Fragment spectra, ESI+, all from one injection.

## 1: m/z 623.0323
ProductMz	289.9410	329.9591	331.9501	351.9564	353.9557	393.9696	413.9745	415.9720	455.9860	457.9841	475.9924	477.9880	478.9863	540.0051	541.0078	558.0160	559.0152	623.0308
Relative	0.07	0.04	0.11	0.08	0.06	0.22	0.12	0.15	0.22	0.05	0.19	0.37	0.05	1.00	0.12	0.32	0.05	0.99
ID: Unassigned. RT 8.2 min.

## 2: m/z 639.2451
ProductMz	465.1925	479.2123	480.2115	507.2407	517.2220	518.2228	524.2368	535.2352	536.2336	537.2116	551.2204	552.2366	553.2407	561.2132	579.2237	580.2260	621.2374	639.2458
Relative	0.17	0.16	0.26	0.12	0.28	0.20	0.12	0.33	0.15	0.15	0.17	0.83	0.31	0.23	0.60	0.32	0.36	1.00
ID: Peaks explained: 579.2237 C33H31N4O6+, 561.2132 C33H29N4O5+, 552.2366 C34H34NO6+, 537.2116 C31H29N4O5+, 535.2352 C32H31N4O4+, 480.2115 C26H30N3O6+. C35H35N4O8+; most likely C35H34N4O8 as [M+H]+. No structure assigned. Class: Tetrapyrroles and derivatives. RT 6.8 min.

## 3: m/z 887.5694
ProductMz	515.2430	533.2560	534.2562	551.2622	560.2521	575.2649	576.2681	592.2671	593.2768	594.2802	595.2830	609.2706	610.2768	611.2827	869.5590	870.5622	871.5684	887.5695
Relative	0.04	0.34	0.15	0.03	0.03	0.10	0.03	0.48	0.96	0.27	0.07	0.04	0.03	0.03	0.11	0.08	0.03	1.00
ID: C55H75N4O6+; most likely C55H74N4O6 as [M+H]+. No structure assigned. RT 10.6 min.

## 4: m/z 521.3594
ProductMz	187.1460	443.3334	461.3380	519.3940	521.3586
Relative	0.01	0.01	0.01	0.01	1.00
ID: Ion formula C32H50NaO4+; adduct and structure open. RT 8.7 min.

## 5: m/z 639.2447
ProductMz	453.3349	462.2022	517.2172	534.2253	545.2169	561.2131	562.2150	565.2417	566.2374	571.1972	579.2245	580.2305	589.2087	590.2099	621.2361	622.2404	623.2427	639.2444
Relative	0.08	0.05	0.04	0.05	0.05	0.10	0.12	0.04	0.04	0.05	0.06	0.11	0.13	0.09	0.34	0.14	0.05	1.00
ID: C35H35N4O8+; most likely C35H34N4O8 as [M+H]+. No structure assigned. Class: Tetrapyrroles and derivatives. RT 6.7 min.

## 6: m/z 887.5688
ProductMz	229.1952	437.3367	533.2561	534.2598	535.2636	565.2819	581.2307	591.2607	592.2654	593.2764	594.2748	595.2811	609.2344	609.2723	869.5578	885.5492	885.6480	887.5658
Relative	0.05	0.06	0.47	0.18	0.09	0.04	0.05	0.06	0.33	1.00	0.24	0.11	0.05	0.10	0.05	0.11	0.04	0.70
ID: C55H75N4O6+; most likely C55H74N4O6 as [M+H]+. No structure assigned. Class: Tetrapyrroles and derivatives. RT 10.2 min.

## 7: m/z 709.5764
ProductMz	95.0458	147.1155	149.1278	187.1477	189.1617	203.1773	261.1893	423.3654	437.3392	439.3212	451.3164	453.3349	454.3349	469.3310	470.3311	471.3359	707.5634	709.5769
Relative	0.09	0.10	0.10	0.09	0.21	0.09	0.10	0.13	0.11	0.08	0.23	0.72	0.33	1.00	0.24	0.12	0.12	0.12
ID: Fragment formulas: 469.3310 C30H45O4+, 453.3349 C30H45O3+, 437.3392 C30H45O2+. Ion formula C46H77O5+; adduct and structure open. RT 9.9 min.

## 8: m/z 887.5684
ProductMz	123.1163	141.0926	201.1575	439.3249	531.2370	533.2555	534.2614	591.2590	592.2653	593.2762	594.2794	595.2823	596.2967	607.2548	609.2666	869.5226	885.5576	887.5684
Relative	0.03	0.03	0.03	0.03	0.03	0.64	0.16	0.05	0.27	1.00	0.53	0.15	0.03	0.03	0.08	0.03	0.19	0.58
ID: C55H75N4O6+; most likely C55H74N4O6 as [M+H]+. No structure assigned. Class: Tetrapyrroles and derivatives. RT 10.2 min.

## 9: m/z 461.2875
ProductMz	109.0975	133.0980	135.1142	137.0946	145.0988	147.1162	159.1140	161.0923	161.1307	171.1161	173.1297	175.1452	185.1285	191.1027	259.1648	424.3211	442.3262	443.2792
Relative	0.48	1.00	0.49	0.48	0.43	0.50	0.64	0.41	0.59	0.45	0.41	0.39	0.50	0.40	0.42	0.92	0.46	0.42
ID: Ion formula C25H42NaO6+; adduct and structure open. RT 4.5 min.

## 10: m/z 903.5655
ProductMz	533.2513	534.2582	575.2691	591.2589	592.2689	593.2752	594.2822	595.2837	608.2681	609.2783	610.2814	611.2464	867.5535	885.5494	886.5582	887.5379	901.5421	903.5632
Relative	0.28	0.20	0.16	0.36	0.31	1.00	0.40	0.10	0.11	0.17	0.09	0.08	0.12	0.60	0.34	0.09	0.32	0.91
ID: C55H75N4O7+; most likely C55H74N4O7 as [M+H]+. No structure assigned. Class: Tetrapyrroles and derivatives. RT 9.5 min.

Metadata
Organism or sample type: Atta texana
Instrument: maXis
This injection: method: C18 reversed phase LC, maXis Q-TOF, ESI positive; extract: dichloromethane-methanol (2:1); material: fungus garden; setting: fungus garden layer D
Data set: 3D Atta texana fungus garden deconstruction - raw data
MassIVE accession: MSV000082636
